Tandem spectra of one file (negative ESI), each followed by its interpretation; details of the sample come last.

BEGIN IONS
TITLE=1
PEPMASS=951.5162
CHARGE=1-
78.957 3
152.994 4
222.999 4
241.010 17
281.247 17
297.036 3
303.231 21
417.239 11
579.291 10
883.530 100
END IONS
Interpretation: [M-H+HCOONa]- of PI 38:5, C47H81O13P. This ion alone may not settle the call. Estimated probability 0.91. Retention time: 8.0 min. CE 25.
Assigned peaks: 281.247 C18H33O2-; 303.231 C20H31O2-; 883.530 C47H80O13P-

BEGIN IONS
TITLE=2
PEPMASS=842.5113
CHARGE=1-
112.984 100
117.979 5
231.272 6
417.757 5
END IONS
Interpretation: Ion formula C42H78NNaO12P-; adduct and structure open. This ion alone may not settle the call. Estimated probability 0.93. Retention time: 8.0 min. CE 25.
Assigned peaks: 112.984 C2H2NaO4-

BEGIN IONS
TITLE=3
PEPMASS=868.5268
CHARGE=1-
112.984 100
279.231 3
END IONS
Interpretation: Ion formula C44H80NNaO12P-; adduct and structure open. This ion alone may not settle the call. Estimated probability 0.92. Retention time: 8.2 min. CE 25.
Assigned peaks: 112.984 C2H2NaO4-

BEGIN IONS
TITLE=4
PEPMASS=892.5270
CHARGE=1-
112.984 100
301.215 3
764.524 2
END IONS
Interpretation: Ion formula C46H80NNaO12P-; adduct and structure open. This ion alone may not settle the call. Estimated probability 0.94. Retention time: 8.2 min. CE 25.
Assigned peaks: 112.984 C2H2NaO4-

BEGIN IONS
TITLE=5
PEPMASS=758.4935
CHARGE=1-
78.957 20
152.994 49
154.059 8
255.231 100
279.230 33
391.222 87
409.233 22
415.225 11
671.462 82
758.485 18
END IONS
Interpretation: phosphatidylserine; PS 16:0_18:2; C40H74NO10P; [M-H]-. Retention time: 8.2 min. CE 25.
Assigned peaks: 152.994 C3H6O5P-; 255.231 C16H31O2-; 279.230 C18H31O2-; 391.222 C19H36O6P-; 409.233 C19H38O7P-; 415.225 C28H31O3-; 671.462 C37H68O8P-; 758.485 C40H73NO10P- (precursor)

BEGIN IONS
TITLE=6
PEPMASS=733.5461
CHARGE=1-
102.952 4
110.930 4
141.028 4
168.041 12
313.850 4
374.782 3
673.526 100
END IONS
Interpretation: sphingomyelin; SM 33:1;O2; C38H77N2O6P; [M+HCOO]-. Retention time: 8.2 min. CE 25.
Assigned peaks: 168.041 C4H11NO4P-

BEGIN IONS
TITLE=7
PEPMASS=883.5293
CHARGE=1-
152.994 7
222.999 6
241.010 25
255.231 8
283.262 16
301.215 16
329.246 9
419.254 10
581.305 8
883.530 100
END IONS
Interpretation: [M-H]- of PI 38:5, C47H81O13P (rule-based lipid annotation). Retention time: 8.3 min. CE 25.
Assigned peaks: 152.994 C3H6O5P-; 222.999 C6H8O7P-; 241.010 C6H10O8P-; 255.231 C16H31O2-; 283.262 C18H35O2-; 301.215 C20H29O2-; 329.246 C22H33O2-; 419.254 C21H40O6P-; 581.305 C27H50O11P-; 883.530 C47H80O13P- (precursor)

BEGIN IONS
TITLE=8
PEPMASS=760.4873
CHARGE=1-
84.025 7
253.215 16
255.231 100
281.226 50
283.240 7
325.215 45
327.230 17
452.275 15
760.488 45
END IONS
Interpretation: Likely formula C43H72NO8P ([M-H]-, ion C43H71NO8P-). Estimated probability 0.97. Retention time: 8.4 min. CE 25.
Assigned peaks: 253.215 C16H29O2-; 255.231 C16H31O2-; 281.226 C21H29-; 283.240 C21H31-; 325.215 C22H29O2-; 327.230 C22H31O2-; 452.275 C21H43NO7P-; 760.488 C43H71NO8P- (precursor)

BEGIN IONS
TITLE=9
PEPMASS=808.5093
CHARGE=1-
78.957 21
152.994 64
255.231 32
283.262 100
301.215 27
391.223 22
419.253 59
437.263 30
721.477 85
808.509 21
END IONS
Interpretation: Level 3: PS 18:0_20:5 | C44H76NO10P | [M-H]-. Chain lengths come from the fragments; sn-positions and double-bond positions are open. Retention time: 8.5 min. CE 25.
Assigned peaks: 78.957 O3P-; 152.994 C3H6O5P-; 255.231 C16H31O2-; 283.262 C18H35O2-; 301.215 C20H29O2-; 391.223 C19H36O6P-; 419.253 C21H40O6P-; 437.263 C21H42O7P-; 721.477 C41H70O8P-; 808.509 C44H75NO10P- (precursor)

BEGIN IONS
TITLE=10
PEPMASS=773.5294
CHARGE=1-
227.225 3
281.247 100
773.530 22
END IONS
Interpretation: [M-H]- of PG 18:1_18:1, C42H79O10P (rule-based lipid annotation). Retention time: 8.5 min. CE 25.
Assigned peaks: 281.247 C18H33O2-; 773.530 C42H78O10P- (precursor)

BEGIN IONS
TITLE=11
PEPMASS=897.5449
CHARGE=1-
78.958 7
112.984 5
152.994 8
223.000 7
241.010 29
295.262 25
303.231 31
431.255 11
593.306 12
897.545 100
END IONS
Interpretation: Lipid: PI 19:1_20:4 (C48H83O13P, [M-H]-). Retention time: 8.6 min. CE 25.
Assigned peaks: 78.958 O3P-; 152.994 C3H6O5P-; 223.000 C6H8O7P-; 241.010 C6H10O8P-; 295.262 C19H35O2-; 303.231 C20H31O2-; 431.255 C29H35O3-; 593.306 C28H50O11P-; 897.545 C48H82O13P- (precursor)

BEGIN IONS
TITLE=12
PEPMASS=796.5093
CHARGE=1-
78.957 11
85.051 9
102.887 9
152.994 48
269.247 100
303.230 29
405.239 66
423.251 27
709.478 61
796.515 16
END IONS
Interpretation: phosphatidylserine; PS 17:0_20:4; C43H76NO10P; [M-H]-. Retention time: 8.6 min. CE 25.
Assigned peaks: 152.994 C3H6O5P-; 269.247 C17H33O2-; 303.230 C20H31O2-; 405.239 C20H38O6P-; 423.251 C27H35O4-; 709.478 C40H70O8P-; 796.515 C43H75NO10P- (precursor)

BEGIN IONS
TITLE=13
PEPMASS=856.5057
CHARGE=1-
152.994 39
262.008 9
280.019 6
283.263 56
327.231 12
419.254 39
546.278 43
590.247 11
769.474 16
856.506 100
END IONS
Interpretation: Ion formula C46H76NNaO10P-; adduct and structure open. This ion alone may not settle the call. Estimated probability 0.98. Retention time: 8.9 min. CE 25.
Assigned peaks: 262.008 C6H10NNaO7P-; 280.019 C6H12NNaO8P-; 283.263 C18H35O2-; 327.231 C22H31O2-; 856.506 C46H76NNaO10P- (precursor)

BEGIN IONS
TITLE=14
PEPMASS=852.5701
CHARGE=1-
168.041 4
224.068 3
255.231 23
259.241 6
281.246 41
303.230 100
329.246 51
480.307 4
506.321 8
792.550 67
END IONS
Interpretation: [M+HCOO]- of PC 38:5, C46H82NO8P (rule-based lipid annotation). Retention time: 9.1 min. CE 25.
Assigned peaks: 168.041 C4H11NO4P-; 255.231 C16H31O2-; 259.241 C19H31-; 281.246 C18H33O2-; 303.230 C20H31O2-; 329.246 C22H33O2-; 506.321 C25H49NO7P-; 792.550 C45H79NO8P-

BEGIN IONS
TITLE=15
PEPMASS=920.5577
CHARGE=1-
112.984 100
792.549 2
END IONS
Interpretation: Ion formula C48H84NNaO12P-; adduct and structure open. This ion alone may not settle the call. Estimated probability 0.94. Retention time: 9.1 min. CE 25.
Assigned peaks: 112.984 C2H2NaO4-

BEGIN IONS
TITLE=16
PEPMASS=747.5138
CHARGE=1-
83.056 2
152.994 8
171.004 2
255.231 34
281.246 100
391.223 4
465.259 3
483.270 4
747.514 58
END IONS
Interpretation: Level 3: PG 16:0_18:1 | C40H77O10P | [M-H]-. Retention time: 9.2 min. CE 25.
Assigned peaks: 152.994 C3H6O5P-; 255.231 C16H31O2-; 281.246 C18H33O2-; 747.514 C40H76O10P- (precursor)

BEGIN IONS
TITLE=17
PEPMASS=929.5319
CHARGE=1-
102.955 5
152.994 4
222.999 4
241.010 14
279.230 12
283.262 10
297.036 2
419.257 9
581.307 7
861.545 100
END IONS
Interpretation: [M-H+HCOONa]- of PI 36:2, C45H83O13P. This ion alone may not settle the call. Estimated probability 0.93. Retention time: 9.2 min. CE 25.
Assigned peaks: 102.955 HNaO3P-; 279.230 C18H31O2-; 283.262 C18H35O2-; 419.257 C28H35O3-; 861.545 C45H82O13P-

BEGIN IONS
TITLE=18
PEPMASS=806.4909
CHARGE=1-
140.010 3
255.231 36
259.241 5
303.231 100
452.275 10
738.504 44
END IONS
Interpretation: [M-H+HCOONa]- of PE 36:4, C41H74NO8P. This ion alone may not settle the call. Estimated probability 0.90. Retention time: 9.4 min. CE 25.
Assigned peaks: 255.231 C16H31O2-; 259.241 C19H31-; 303.231 C20H31O2-; 738.504 C41H73NO8P-

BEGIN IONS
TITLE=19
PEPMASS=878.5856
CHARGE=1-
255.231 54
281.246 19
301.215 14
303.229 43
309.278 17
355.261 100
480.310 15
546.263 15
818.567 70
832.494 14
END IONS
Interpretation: Fragments are those of a phosphatidylcholine. Mass fits PC 16:0_24:6, C48H84NO8P, as [M+HCOO]-. Double-bond positions are not determined. Retention time: 9.4 min. CE 25.
Assigned peaks: 255.231 C16H31O2-; 281.246 C18H33O2-; 301.215 C20H29O2-; 309.278 C20H37O2-; 355.261 C24H35O2-

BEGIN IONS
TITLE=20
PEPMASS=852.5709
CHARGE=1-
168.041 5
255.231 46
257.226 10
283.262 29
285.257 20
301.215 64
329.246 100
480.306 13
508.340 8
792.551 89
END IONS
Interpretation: Lipid: PC 38:5 (C46H82NO8P, [M+HCOO]-). Retention time: 9.5 min. CE 25.
Assigned peaks: 168.041 C4H11NO4P-; 255.231 C16H31O2-; 257.226 C19H29-; 283.262 C18H35O2-; 285.257 C21H33-; 301.215 C20H29O2-; 329.246 C22H33O2-; 480.306 C23H47NO7P-; 792.551 C45H79NO8P-

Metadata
Species: Mus musculus
Mass spectrometer: Thermo Q Exactive Plus Orbitrap
Preparation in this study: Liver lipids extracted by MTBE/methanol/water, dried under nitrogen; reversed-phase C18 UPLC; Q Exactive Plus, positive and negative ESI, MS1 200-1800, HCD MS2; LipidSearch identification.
Method: negative mode, reversed phase C18
Genotype: LBP overexpression knock-in (LBP KI/KI)
Material: liver
Time: 16 weeks
Treatment: normal diet
Title: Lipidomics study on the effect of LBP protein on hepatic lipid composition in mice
